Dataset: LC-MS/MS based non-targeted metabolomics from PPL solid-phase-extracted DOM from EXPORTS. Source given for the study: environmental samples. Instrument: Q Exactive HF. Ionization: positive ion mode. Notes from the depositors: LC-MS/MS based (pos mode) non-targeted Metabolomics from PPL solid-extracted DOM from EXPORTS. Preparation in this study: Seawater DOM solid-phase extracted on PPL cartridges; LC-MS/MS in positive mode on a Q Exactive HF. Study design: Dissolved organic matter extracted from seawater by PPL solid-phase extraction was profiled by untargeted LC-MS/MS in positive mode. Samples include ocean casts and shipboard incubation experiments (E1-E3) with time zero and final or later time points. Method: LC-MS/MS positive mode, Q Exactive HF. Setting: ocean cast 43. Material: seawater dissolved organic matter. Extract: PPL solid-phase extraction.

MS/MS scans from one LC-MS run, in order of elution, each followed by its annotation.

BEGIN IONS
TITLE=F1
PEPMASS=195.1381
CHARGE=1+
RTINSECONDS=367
67.055 48 C5H7+ loss of C7H12O2
69.070 19 C5H9+ loss of C7H10O2
79.055 39 C6H7+ loss of C6H12O2
81.071 84 C6H9+ loss of C6H10O2
91.055 21 C7H7+ loss of C5H12O2
93.070 75 C7H9+ loss of C5H10O2
95.086 36 C7H11+ loss of C5H8O2
107.086 67 C8H11+ loss of C4H8O2
121.102 37 C9H13+ loss of C3H6O2
133.101 23 C10H13+ loss of C2H6O2
135.081 35 C9H11O+ loss of C3H8O
135.117 100 C10H15+ loss of C2H4O2
149.096 28 C10H13O+ loss of C2H6O
149.132 36 C11H17+ loss of CH2O2
159.117 32 C12H15+ loss of 2 H2O
163.039 20
177.127 37 C12H17O+ loss of H2O
195.138 52 precursor
END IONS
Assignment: The ion is C12H19O2+.

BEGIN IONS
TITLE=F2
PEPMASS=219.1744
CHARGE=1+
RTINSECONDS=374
81.071 2 C6H9+ loss of C9H14O
105.070 3 C8H9+ loss of C7H14O
119.086 4 C9H11+ loss of C6H12O
121.101 4 C9H13+ loss of C6H10O
131.086 3 C10H11+ loss of C5H12O
133.102 3 C10H13+ loss of C5H10O
145.101 4 C11H13+ loss of C4H10O
157.101 3 C12H13+ loss of C3H10O
159.080 2
159.117 14 C12H15+ loss of C3H8O
161.096 3 C11H13O+ loss of C4H10
161.132 2
173.097 3
173.133 5 C13H17+ loss of C2H6O
201.091 2
201.127 3
203.143 28 C14H19O+ loss of CH4
219.174 100 precursor
END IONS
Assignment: The ion is C15H23O+.

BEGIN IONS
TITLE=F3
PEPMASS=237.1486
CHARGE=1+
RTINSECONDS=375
81.070 14 C6H9+ loss of C8H12O3
83.050 17 C5H7O+ loss of C9H14O2
95.086 10 C7H11+ loss of C7H10O3
107.086 13 C8H11+ loss of C6H10O3
111.044 100 C6H7O2+ loss of C8H14O
119.086 24 C9H11+ loss of C5H10O3
121.101 37 C9H13+ loss of C5H8O3
131.086 11 C10H11+ loss of C4H10O3
133.102 15 C10H13+ loss of C4H8O3
135.080 10 C9H11O+ loss of C5H10O2
145.101 10 C11H13+ loss of C3H8O3
159.117 22 C12H15+ loss of C2H6O3
177.090 12
177.127 17 C12H17O+ loss of C2H4O2
191.106 11 C12H15O2+ loss of C2H6O
191.142 11
213.923 11
219.138 28 C14H19O2+ loss of H2O
END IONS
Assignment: Ion C14H21O3+, likely [M+H]+ of C14H20O3; structure open.

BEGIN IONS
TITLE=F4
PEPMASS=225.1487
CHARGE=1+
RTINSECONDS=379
67.055 11 C5H7+ loss of C8H14O3
71.050 7
81.070 7 C6H9+ loss of C7H12O3
85.065 12 C5H9O+ loss of C8H12O2
93.070 7 C7H9+ loss of C6H12O3
95.086 12 C7H11+ loss of C6H10O3
107.086 15 C8H11+ loss of C5H10O3
109.102 100 C8H13+ loss of C5H8O3
113.060 7 C6H9O2+ loss of C7H12O
119.086 7 C9H11+ loss of C4H10O3
121.101 19 C9H13+ loss of C4H8O3
147.117 16 C11H15+ loss of C2H6O3
149.096 23 C10H13O+ loss of C3H8O2
165.127 11 C11H17O+ loss of C2H4O2
189.128 10 C13H17O+ loss of 2 H2O
207.138 12
217.979 7
225.149 11 precursor
END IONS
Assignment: Level 3: related to the [M+H]+ ion of 7-methylidene-10-oxo-4-propan-2-ylundec-5-enoic acid, C=C(C=CC(CCC(=O)O)C(C)C)CCC(C)=O, with -C2H4 (-28.0313 Da). Likely C13H20O3, observed as [M+H]+. The link is tentative.

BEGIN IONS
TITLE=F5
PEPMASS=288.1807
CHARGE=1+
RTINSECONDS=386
55.055 3
62.061 8 C2H8NO+
73.065 83 C4H9O+
83.086 100 C6H11+
84.045 6 C4H6NO+
101.060 7 C5H9O2+ loss of C9H17NO3
116.071 9 C5H10NO2+ loss of C9H16O3
118.050 7 C4H8NO3+ loss of C10H18O2
143.107 73 C8H15O2+ loss of C6H11NO3
171.102 50 C9H15O3+ loss of C5H11NO2
196.134 40 C11H18NO2+ loss of C3H8O3
212.201 3
225.143 3
242.129 2
252.196 11
256.155 27 C13H22NO4+ loss of CH4O
270.115 3
270.207 14
END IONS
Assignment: Ion C14H26NO5+, likely [M+H]+ of C14H25NO5; structure open.
